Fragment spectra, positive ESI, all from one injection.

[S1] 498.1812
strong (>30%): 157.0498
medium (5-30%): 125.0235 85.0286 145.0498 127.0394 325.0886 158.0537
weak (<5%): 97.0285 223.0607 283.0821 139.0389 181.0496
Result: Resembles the [M+NH4]+ spectrum of Orcinol gentiobioside (Cc1cc(O)cc(OC2OC(COC3OC(CO)C(O)C(O)C3O)C(O)C(O)C2O)c1, m/z 466.1919); the precursor differs by +O2. So [M+NH4]+ of C19H28O14. The scaffold is a hypothesis. Retention time: 29 s.
Assigned peaks: m/z 85.0286 C4H5O2+; m/z 97.0285 C5H5O2+; m/z 127.0394 C6H7O3+; m/z 139.0389 C7H7O3+; m/z 145.0498 C6H9O4+; m/z 157.0498 C7H9O4+; m/z 181.0496 C9H9O4+; m/z 223.0607 C11H11O5+

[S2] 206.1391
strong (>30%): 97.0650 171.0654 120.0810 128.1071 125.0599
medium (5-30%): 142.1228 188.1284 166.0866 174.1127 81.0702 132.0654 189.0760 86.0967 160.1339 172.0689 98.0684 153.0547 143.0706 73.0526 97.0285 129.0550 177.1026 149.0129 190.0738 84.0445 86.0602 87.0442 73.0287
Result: Composition C9H20NO4+; not identified further. Confidence 1.00. Retention time: 33 s.
Assigned peaks: m/z 73.0287 C3H5O2+ (C6H15NO2 lost); m/z 81.0702 C6H9+ (C3H11NO4 lost); m/z 87.0442 C4H7O2+ (C5H13NO2 lost); m/z 97.0285 C5H5O2+ (C4H15NO2 lost); m/z 97.0650 C6H9O+ (C3H11NO3 lost); m/z 125.0599 C7H9O2+ (C2H11NO2 lost); m/z 129.0550 C6H9O3+ (C3H11NO lost); m/z 143.0706 C7H11O3+ (C2H9NO lost); m/z 160.1339 C8H18NO2+ (CH2O2 lost); m/z 174.1127 C8H16NO3+ (CH4O lost); m/z 188.1284 C9H18NO3+ (H2O lost)

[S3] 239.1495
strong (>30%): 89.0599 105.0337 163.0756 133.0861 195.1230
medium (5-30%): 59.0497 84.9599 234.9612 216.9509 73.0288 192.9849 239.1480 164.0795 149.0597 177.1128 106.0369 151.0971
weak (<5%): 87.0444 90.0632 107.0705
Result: Composition C10H23O6+; not identified further. Possibly formed in the source. Confidence 0.97. Retention time: 14 s.
Assigned peaks: m/z 59.0497 C3H7O+ (C7H16O5 lost); m/z 73.0288 C3H5O2+ (C7H18O4 lost); m/z 87.0444 C4H7O2+ (C6H16O4 lost); m/z 89.0599 C4H9O2+ (C6H14O4 lost); m/z 105.0337 C7H5O+ (C3H18O5 lost); m/z 133.0861 C6H13O3+ (C4H10O3 lost); m/z 151.0971 C6H15O4+ (C4H8O2 lost); m/z 177.1128 C8H17O4+ (C2H6O2 lost); m/z 195.1230 C8H19O5+ (C2H4O lost); m/z 239.1480 precursor

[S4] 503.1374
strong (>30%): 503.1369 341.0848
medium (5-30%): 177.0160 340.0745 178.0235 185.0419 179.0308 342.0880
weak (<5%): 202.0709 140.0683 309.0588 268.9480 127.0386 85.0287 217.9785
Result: C19H28NaO14+; most likely C19H28O14 as [M+Na]+. No structure assigned. Class: Organooxygen compounds. Confidence 0.99. Retention time: 27 s.
Possible structures for C19H28O14 [M+Na]+ (probability): COc1cc(O)cc(OC2OC(CO)C(O)C(O)C2O)c1OC1OC(CO)C(O)C(O)C1O (in silico), p=0.11; COc1c(OC2OC(CO)C(O)C(O)C2O)ccc(OC2OC(CO)C(O)C(O)C2O)c1O (in silico), p=0.04; COc1cc(OC2OC(CO)C(O)C(O)C2O)cc(O)c1OC1OC(CO)C(O)C(O)C1O (in silico), p=0.04; other, p=0.81
Assigned peaks: m/z 177.0160 C7H6NaO4+; m/z 178.0235 C7H7NaO4+•; m/z 179.0308 C7H8NaO4+; m/z 185.0419 C6H10NaO5+; m/z 341.0848 C13H18NaO9+ (C6H10O5 lost); m/z 503.1369 precursor

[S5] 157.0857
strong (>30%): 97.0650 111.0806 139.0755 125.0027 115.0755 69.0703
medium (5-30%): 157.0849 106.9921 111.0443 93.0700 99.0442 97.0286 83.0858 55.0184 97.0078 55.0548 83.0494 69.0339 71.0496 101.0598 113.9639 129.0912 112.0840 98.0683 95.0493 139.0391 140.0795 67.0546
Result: Composition C8H13O3+; not identified further. Confidence 1.00. Retention time: 33 s.
Assigned peaks: m/z 55.0184 C3H3O+ (C5H10O2 lost); m/z 55.0548 C4H7+ (C4H6O3 lost); m/z 67.0546 C5H7+ (C3H6O3 lost); m/z 69.0339 C4H5O+ (C4H8O2 lost); m/z 69.0703 C5H9+ (C3H4O3 lost); m/z 71.0496 C4H7O+ (C4H6O2 lost); m/z 83.0494 C5H7O+ (C3H6O2 lost); m/z 83.0858 C6H11+ (C2H2O3 lost); m/z 93.0700 C7H9+ (CH2O2 + H2O lost); m/z 95.0493 C6H7O+ (C2H6O2 lost); m/z 97.0286 C5H5O2+ (C3H8O lost); m/z 97.0650 C6H9O+ (C2H4O2 lost); m/z 99.0442 C5H7O2+ (C3H6O lost); m/z 101.0598 C5H9O2+ (C3H4O lost); m/z 111.0443 C6H7O2+ (C2H6O lost); m/z 111.0806 C7H11O+ (CH2O2 lost); m/z 115.0755 C6H11O2+ (C2H2O lost); m/z 129.0912 C7H13O2+ (CO lost); m/z 139.0755 C8H11O2+ (H2O lost); m/z 157.0849 precursor

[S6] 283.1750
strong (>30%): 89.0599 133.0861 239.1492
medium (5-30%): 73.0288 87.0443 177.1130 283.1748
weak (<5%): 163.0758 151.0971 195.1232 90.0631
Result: [M+H]+, C12H26O7, OCCOCCOCCOCCOCCOCCO, Hexaethylene glycol [level 2] Regioisomers cannot be ruled out by MS2. (Organooxygen compounds). Retention time: 13 s.
Assigned peaks: m/z 87.0443 C4H7O2+ (C8H20O5 lost); m/z 89.0599 C4H9O2+ (C8H18O5 lost); m/z 133.0861 C6H13O3+ (C6H14O4 lost); m/z 151.0971 C6H15O4+ (C6H12O3 lost); m/z 177.1130 C8H17O4+ (C4H10O3 lost); m/z 195.1232 C8H19O5+ (C4H8O2 lost); m/z 239.1492 C10H23O6+ (C2H4O lost); m/z 283.1748 precursor

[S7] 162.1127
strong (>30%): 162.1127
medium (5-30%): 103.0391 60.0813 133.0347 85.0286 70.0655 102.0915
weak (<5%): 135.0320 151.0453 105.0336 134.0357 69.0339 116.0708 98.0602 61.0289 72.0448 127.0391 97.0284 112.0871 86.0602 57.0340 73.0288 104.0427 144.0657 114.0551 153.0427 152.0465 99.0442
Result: Composition C7H16NO3+; not identified further. Class: Organonitrogen compounds. Confidence 1.00. Retention time: 17 s.
Assigned peaks: m/z 57.0340 C3H5O+ (C4H11NO2 lost); m/z 60.0813 C3H10N+ (C4H6O3 lost); m/z 61.0289 C2H5O2+ (C5H11NO lost); m/z 69.0339 C4H5O+ (C3H11NO2 lost); m/z 70.0655 C4H8N+ (C3H8O3 lost); m/z 72.0448 C3H6NO+ (C4H10O2 lost); m/z 73.0288 C3H5O2+ (C4H11NO lost); m/z 85.0286 C4H5O2+ (C3H11NO lost); m/z 86.0602 C4H8NO+ (C3H8O2 lost); m/z 98.0602 C5H8NO+ (C2H8O2 lost); m/z 102.0915 C5H12NO+ (C2H4O2 lost); m/z 103.0391 C4H7O3+ (C3H9N lost); m/z 116.0708 C5H10NO2+ (C2H6O lost); m/z 162.1127 precursor

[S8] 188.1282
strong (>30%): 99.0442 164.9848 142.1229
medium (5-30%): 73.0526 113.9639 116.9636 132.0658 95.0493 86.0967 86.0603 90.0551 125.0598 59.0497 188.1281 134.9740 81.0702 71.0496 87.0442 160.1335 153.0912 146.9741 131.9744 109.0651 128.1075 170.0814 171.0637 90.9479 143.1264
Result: Composition C9H18NO3+; not identified further. Confidence 0.97. Retention time: 31 s.
Assigned peaks: m/z 59.0497 C3H7O+ (C6H11NO2 lost); m/z 71.0496 C4H7O+ (C5H11NO2 lost); m/z 81.0702 C6H9+ (C3H9NO3 lost); m/z 86.0603 C4H8NO+ (C5H10O2 lost); m/z 86.0967 C5H12N+ (C4H6O3 lost); m/z 87.0442 C4H7O2+ (C5H11NO lost); m/z 90.0551 C3H8NO2+ (C6H10O lost); m/z 95.0493 C6H7O+ (C3H11NO2 lost); m/z 99.0442 C5H7O2+ (C4H11NO lost); m/z 109.0651 C7H9O+ (C2H9NO2 lost); m/z 125.0598 C7H9O2+ (C2H9NO lost); m/z 128.1075 C7H14NO+ (C2H4O2 lost); m/z 132.0658 C5H10NO3+ (C4H8 lost); m/z 142.1229 C8H16NO+ (CH2O2 lost); m/z 153.0912 C9H13O2+ (H2O + NH3 lost); m/z 160.1335 C8H18NO2+ (CO lost); m/z 188.1281 precursor

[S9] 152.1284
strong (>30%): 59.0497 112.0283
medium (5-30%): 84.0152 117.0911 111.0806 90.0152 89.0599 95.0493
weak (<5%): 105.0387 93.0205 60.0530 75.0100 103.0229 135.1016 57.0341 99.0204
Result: C6H18NO3+; most likely C6H14O3 as [M+NH4]+. No structure assigned. Class: Organooxygen compounds. Confidence 0.98. Retention time: 43 s.
Assigned peaks: m/z 59.0497 C3H7O+ (C3H11NO2 lost); m/z 89.0599 C4H9O2+ (C2H9NO lost); m/z 117.0911 C6H13O2+ (H2O + NH3 lost)

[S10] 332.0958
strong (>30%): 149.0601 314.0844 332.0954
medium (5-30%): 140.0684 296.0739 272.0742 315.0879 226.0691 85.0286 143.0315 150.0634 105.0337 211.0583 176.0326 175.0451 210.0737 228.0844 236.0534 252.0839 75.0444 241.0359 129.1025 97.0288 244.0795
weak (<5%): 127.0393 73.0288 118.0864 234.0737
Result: C11H19NNaO9+; most likely C11H19NO9 as [M+Na]+. No structure assigned. Confidence 0.95. Retention time: 18 s.
Possible structures for C11H19NO9 [M+Na]+ (probability): N-acetylneuraminate, CC(=O)NC1C(O)CC(O)(C(=O)O)OC1C(O)C(O)CO, p=0.28; Aceneuramic acid, CC(=O)NC(C(O)CC(=O)C(=O)O)C(O)C(O)C(O)CO, p=0.10; CC(=O)N(O)C1C(O)CC(O)(C(=O)O)OC1CC(O)CO, p=0.08; CC(=O)NC1CC(O)(C(=O)O)OC(C(O)C(O)CO)C1O, p=0.07; CC(=O)NC(O)(CC(=O)C(=O)O)CC(O)C(O)C(O)CO, p=0.06; other, p=0.41
Assigned peaks: m/z 73.0288 C3H5O2+; m/z 75.0444 C3H7O2+; m/z 85.0286 C4H5O2+; m/z 97.0288 C5H5O2+; m/z 105.0337 C7H5O+; m/z 118.0864 C5H12NO2+; m/z 127.0393 C6H7O3+; m/z 140.0684 C5H11NNaO2+ (C6H8O7 lost); m/z 143.0315 C4H8NaO4+ (C7H11NO5 lost); m/z 149.0601 C9H9O2+ (C2H10NNaO7 lost); m/z 210.0737 C8H13NNaO4+ (C3H6O5 lost); m/z 211.0583 C8H12NaO5+ (C3H7NO4 lost); m/z 226.0691 C8H13NNaO5+ (C3H6O4 lost); m/z 228.0844 C8H15NNaO5+ (C3H4O4 lost); m/z 241.0359 C10H9O7+ (CH10NNaO2 lost); m/z 244.0795 C8H15NNaO6+ (C3H4O3 lost); m/z 252.0839 C10H15NNaO5+ (CH4O4 lost); m/z 272.0742 C9H15NNaO7+ (C2H4O2 lost); m/z 314.0844 C11H17NNaO8+ (H2O lost); m/z 332.0954 precursor

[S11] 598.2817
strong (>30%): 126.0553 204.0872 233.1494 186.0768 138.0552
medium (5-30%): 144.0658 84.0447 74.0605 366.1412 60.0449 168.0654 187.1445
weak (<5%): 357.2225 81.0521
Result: C24H44N3O14+; most likely C24H43N3O14 as [M+H]+. No structure assigned. Class: Organooxygen compounds. Confidence 1.00. Retention time: 39 s.
Possible structures for C24H43N3O14 [M+H]+ (probability): CCC(C)C(NC(=O)C(N)C(C)OC1OC(CO)C(O)C(OC2OC(CO)C(O)C(O)C2O)C1NC(C)=O)C(=O)O (in silico), p=0.08; CC(=O)NC1C(OC(C)C(N)C(=O)NC(CC(C)C)C(=O)O)OC(CO)C(O)C1OC1OC(CO)C(O)C(O)C1O (in silico), p=0.04; other, p=0.88
Assigned peaks: m/z 60.0449 C2H6NO+; m/z 74.0605 C3H8NO+; m/z 84.0447 C4H6NO+; m/z 126.0553 C6H8NO2+; m/z 138.0552 C7H8NO2+; m/z 144.0658 C6H10NO3+; m/z 168.0654 C8H10NO3+; m/z 186.0768 C8H12NO4+; m/z 187.1445 C9H19N2O2+; m/z 204.0872 C8H14NO5+; m/z 233.1494 C10H21N2O4+; m/z 357.2225 C14H33N2O8+; m/z 366.1412 C14H24NO10+

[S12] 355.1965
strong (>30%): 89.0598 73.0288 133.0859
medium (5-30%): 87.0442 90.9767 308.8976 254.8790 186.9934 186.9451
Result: C15H31O9+; most likely C15H30O9 as [M+H]+. No structure assigned. Class: Carboxylic acids and derivatives. Confidence 0.97. Retention time: 7 s.
Possible structures for C15H30O9 [M+H]+ (probability): O=COCCOCCOCCOCCOCCOCCOCCO (in silico), p=0.22; other, p=0.78
Assigned peaks: m/z 73.0288 C3H5O2+; m/z 87.0442 C4H7O2+; m/z 89.0598 C4H9O2+; m/z 133.0859 C6H13O3+

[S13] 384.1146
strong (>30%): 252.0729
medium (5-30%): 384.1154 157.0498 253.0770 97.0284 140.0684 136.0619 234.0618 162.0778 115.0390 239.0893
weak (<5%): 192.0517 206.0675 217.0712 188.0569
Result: C14H17N5O8, [M+H]+: S-N6-succinyladenosine or an isomer (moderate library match). O=C(O)CC(Nc1ncnc2c1ncn2C1OC(CO)C(O)C1O)C(=O)O. Belongs to Purine nucleosides. Retention time: 42 s.
Assigned peaks: m/z 115.0390 C5H7O3+; m/z 136.0619 C5H6N5+; m/z 162.0778 C7H8N5+; m/z 188.0569 C8H6N5O+ (C6H12O7 lost); m/z 192.0517 C7H6N5O2+ (C7H12O6 lost); m/z 206.0675 C8H8N5O2+ (C6H10O6 lost); m/z 252.0729 C9H10N5O4+ (C5H8O4 lost); m/z 384.1154 precursor

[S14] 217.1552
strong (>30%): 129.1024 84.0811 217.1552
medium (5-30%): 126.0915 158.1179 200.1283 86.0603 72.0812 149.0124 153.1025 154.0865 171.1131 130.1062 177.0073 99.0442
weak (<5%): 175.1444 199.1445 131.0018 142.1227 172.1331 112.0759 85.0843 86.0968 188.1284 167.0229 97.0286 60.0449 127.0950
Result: C10H21N2O3+; most likely C10H20N2O3 as [M+H]+. No structure assigned. Class: Carboxylic acids and derivatives. Confidence 0.94. Retention time: 30 s.
Possible structures for C10H20N2O3 [M+H]+ (probability): ethyl (2S)-2-acetamido-6-aminohexanoate, CCOC(=O)C(CCCCN)NC(C)=O, p=0.15; Lys-C4:0, CCCC(=O)NC(CCCCN)C(=O)O, p=0.04; other, p=0.81
Assigned peaks: m/z 72.0812 C4H10N+ (C6H11NO3 lost); m/z 84.0811 C5H10N+ (C5H11NO3 lost); m/z 86.0603 C4H8NO+ (C6H13NO2 lost); m/z 99.0442 C5H7O2+ (C5H14N2O lost); m/z 126.0915 C7H12NO+ (C3H9NO2 lost); m/z 129.1024 C6H13N2O+ (C4H8O2 lost); m/z 153.1025 C8H13N2O+ (C2H8O2 lost); m/z 154.0865 C8H12NO2+ (C2H9NO lost); m/z 158.1179 C8H16NO2+ (C2H5NO lost); m/z 171.1131 C8H15N2O2+ (C2H6O lost); m/z 175.1444 C8H19N2O2+ (C2H2O lost); m/z 200.1283 C10H18NO3+ (NH3 lost); m/z 217.1552 precursor

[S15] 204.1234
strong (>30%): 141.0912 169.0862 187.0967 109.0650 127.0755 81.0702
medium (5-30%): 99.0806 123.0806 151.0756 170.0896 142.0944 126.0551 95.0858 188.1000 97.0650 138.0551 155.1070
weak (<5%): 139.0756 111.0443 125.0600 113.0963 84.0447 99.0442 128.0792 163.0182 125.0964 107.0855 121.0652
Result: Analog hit: gamma-Octanolactone | CCCCC1CCC(=O)O1 | [M+NH4]+ | delta +43.9898 | +CO2. Likely C9H14O4, observed as [M+NH4]+. Treat the relationship as a lead only. Retention time: 52 s.
Assigned peaks: m/z 81.0702 C6H9+ (C3H9NO4 lost); m/z 99.0442 C5H7O2+ (C4H11NO2 lost); m/z 107.0855 C8H11+ (CH7NO4 lost); m/z 111.0443 C6H7O2+ (C3H11NO2 lost); m/z 125.0600 C7H9O2+ (C2H9NO2 lost); m/z 125.0964 C8H13O+ (CH5NO3 lost); m/z 127.0755 C7H11O2+ (C2H7NO2 lost); m/z 141.0912 C8H13O2+ (CH5NO2 lost); m/z 151.0756 C9H11O2+ (2 H2O + NH3 lost); m/z 169.0862 C9H13O3+ (H2O + NH3 lost); m/z 187.0967 C9H15O4+ (NH3 lost)

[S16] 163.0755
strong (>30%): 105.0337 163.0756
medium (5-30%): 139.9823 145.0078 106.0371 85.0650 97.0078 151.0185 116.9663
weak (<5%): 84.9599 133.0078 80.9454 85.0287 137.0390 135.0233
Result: Composition C10H11O2+; not identified further. Confidence 1.00. Retention time: 33 s.
Possible structures (probability): Benzoylacetone, CC(=O)CC(=O)c1ccccc1 as [M+H]+, p=0.30; 2-hydroxypropyl benzoate, CC(O)COC(=O)c1ccccc1 as [M+H-H2O]+, p=0.04; other, p=0.66
Assigned peaks: m/z 105.0337 C7H5O+ (C3H6O lost); m/z 163.0756 precursor

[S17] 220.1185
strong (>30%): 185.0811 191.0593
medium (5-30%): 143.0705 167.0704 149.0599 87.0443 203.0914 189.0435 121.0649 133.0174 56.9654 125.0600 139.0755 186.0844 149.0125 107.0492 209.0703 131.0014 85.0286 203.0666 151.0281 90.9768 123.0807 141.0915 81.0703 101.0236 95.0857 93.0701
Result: C9H18NO5+; most likely C9H14O5 as [M+NH4]+. No structure assigned. Confidence 0.99. Retention time: 42 s.
Assigned peaks: m/z 81.0703 C6H9+ (C3H9NO5 lost); m/z 85.0286 C4H5O2+ (C5H13NO3 lost); m/z 87.0443 C4H7O2+ (C5H11NO3 lost); m/z 93.0701 C7H9+ (C2H9NO5 lost); m/z 95.0857 C7H11+ (C2H7NO5 lost); m/z 101.0236 C4H5O3+ (C5H13NO2 lost); m/z 107.0492 C7H7O+ (C2H11NO4 lost); m/z 121.0649 C8H9O+ (CH9NO4 lost); m/z 123.0807 C8H11O+ (CH7NO4 lost); m/z 125.0600 C7H9O2+ (C2H9NO3 lost); m/z 139.0755 C8H11O2+ (CH7NO3 lost); m/z 141.0915 C8H13O2+ (CH5NO3 lost); m/z 143.0705 C7H11O3+ (C2H7NO2 lost); m/z 149.0599 C9H9O2+ (H9NO3 lost); m/z 167.0704 C9H11O3+ (2 H2O + NH3 lost); m/z 185.0811 C9H13O4+ (H2O + NH3 lost); m/z 203.0914 C9H15O5+ (NH3 lost)

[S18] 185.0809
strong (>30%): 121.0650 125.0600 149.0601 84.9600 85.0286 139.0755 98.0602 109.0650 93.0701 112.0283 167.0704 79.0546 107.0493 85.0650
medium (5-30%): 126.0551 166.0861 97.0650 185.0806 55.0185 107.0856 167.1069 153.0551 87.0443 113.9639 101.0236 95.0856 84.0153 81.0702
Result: Composition C9H13O4+; not identified further. Confidence 1.00. Retention time: 46 s.
Assigned peaks: m/z 55.0185 C3H3O+ (C6H10O3 lost); m/z 79.0546 C6H7+ (C3H6O4 lost); m/z 81.0702 C6H9+ (C3H4O4 lost); m/z 85.0286 C4H5O2+ (C5H8O2 lost); m/z 85.0650 C5H9O+ (C4H4O3 lost); m/z 87.0443 C4H7O2+ (C5H6O2 lost); m/z 93.0701 C7H9+ (C2H4O4 lost); m/z 95.0856 C7H11+ (C2H2O4 lost); m/z 97.0650 C6H9O+ (C3H4O3 lost); m/z 101.0236 C4H5O3+ (C5H8O lost); m/z 107.0493 C7H7O+ (C2H6O3 lost); m/z 107.0856 C8H11+ (CH2O4 lost); m/z 109.0650 C7H9O+ (C2H4O3 lost); m/z 121.0650 C8H9O+ (CH2O2 + H2O lost); m/z 125.0600 C7H9O2+ (C2H4O2 lost); m/z 139.0755 C8H11O2+ (CH2O2 lost); m/z 149.0601 C9H9O2+ (2 H2O lost); m/z 153.0551 C8H9O3+ (CH4O lost); m/z 167.0704 C9H11O3+ (H2O lost); m/z 185.0806 precursor

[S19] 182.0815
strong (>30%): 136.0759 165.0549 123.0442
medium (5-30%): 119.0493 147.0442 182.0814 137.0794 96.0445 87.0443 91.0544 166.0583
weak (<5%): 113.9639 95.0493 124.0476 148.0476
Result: Tyrosine, C9H11NO3, [M+H]+, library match (level 2). SMILES NC(Cc1ccc(O)cc1)C(=O)O. Class: Organic acids and derivatives / Carboxylic acids and derivatives. Retention time: 22 s.
Assigned peaks: m/z 91.0544 C7H7+ (C2H5NO3 lost); m/z 95.0493 C6H7O+ (C3H5NO2 lost); m/z 119.0493 C8H7O+ (CH5NO2 lost); m/z 123.0442 C7H7O2+ (C2H5NO lost); m/z 136.0759 C8H10NO+ (CH2O2 lost); m/z 147.0442 C9H7O2+ (H2O + NH3 lost); m/z 165.0549 C9H9O3+ (NH3 lost); m/z 182.0814 precursor

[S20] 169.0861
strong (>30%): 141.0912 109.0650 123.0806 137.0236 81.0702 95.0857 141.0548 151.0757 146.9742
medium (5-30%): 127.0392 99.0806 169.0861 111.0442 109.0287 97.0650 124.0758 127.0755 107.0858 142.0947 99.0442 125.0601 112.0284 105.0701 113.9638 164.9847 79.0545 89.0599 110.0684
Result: Composition C9H13O3+; not identified further. Confidence 1.00. Retention time: 51 s.
Assigned peaks: m/z 79.0545 C6H7+ (C3H6O3 lost); m/z 81.0702 C6H9+ (C3H4O3 lost); m/z 89.0599 C4H9O2+ (C5H4O lost); m/z 95.0857 C7H11+ (C2H2O3 lost); m/z 97.0650 C6H9O+ (C3H4O2 lost); m/z 99.0442 C5H7O2+ (C4H6O lost); m/z 99.0806 C6H11O+ (C3H2O2 lost); m/z 105.0701 C8H9+ (CH2O2 + H2O lost); m/z 107.0858 C8H11+ (CH2O3 lost); m/z 109.0287 C6H5O2+ (C3H8O lost); m/z 109.0650 C7H9O+ (C2H4O2 lost); m/z 111.0442 C6H7O2+ (C3H6O lost); m/z 123.0806 C8H11O+ (CH2O2 lost); m/z 125.0601 C7H9O2+ (C2H4O lost); m/z 127.0392 C6H7O3+ (C3H6 lost); m/z 127.0755 C7H11O2+ (C2H2O lost); m/z 141.0548 C7H9O3+ (C2H4 lost); m/z 141.0912 C8H13O2+ (CO lost); m/z 151.0757 C9H11O2+ (H2O lost); m/z 169.0861 precursor

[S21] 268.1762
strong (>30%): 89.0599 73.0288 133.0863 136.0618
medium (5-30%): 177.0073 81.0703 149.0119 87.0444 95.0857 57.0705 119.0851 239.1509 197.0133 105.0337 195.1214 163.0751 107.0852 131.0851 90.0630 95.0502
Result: Composition C11H26NO6+; not identified further. Confidence 0.96. Retention time: 8 s.
Possible structures for C11H22O6 [M+NH4]+ (probability): 3-[2-[2-[2-(2-hydroxyethoxy)ethoxy]ethoxy]ethoxy]propanal, O=CCCOCCOCCOCCOCCO, p=0.25; CCOCCOCCOCCOCCOC=O (in silico), p=0.06; 2-[2-[2-[2-(oxiran-2-ylmethoxy)ethoxy]ethoxy]ethoxy]ethanol, OCCOCCOCCOCCOCC1CO1, p=0.03; other, p=0.66
Assigned peaks: m/z 57.0705 C4H9+; m/z 73.0288 C3H5O2+ (C8H21NO4 lost); m/z 81.0703 C6H9+ (C5H17NO6 lost); m/z 87.0444 C4H7O2+ (C7H19NO4 lost); m/z 89.0599 C4H9O2+ (C7H17NO4 lost); m/z 95.0502 C6H7O+ (C5H19NO5 lost); m/z 95.0857 C7H11+ (C4H15NO6 lost); m/z 105.0337 C7H5O+ (C4H21NO5 lost); m/z 107.0852 C8H11+ (C3H15NO6 lost); m/z 119.0851 C9H11+ (C2H15NO6 lost); m/z 131.0851 C10H11+ (CH15NO6 lost); m/z 133.0863 C6H13O3+ (C5H13NO3 lost)

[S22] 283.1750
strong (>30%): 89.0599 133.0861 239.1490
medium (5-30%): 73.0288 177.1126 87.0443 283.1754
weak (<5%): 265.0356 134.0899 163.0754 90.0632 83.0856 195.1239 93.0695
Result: Tentative: Hexaethylene glycol (C12H26O7, [M+H]+), OCCOCCOCCOCCOCCOCCO, or a close isomer. Class: Organic oxygen compounds > Organooxygen compounds. Retention time: 48 s.
Assigned peaks: m/z 87.0443 C4H7O2+ (C8H20O5 lost); m/z 89.0599 C4H9O2+ (C8H18O5 lost); m/z 133.0861 C6H13O3+ (C6H14O4 lost); m/z 177.1126 C8H17O4+ (C4H10O3 lost); m/z 195.1239 C8H19O5+ (C4H8O2 lost); m/z 239.1490 C10H23O6+ (C2H4O lost); m/z 283.1754 precursor

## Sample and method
Sample origin: Homo sapiens
MS platform: Q Exactive
Extract: ethanol-water (9:1)
Method: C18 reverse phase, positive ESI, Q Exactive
Material: feces
Time: day 6
Accession: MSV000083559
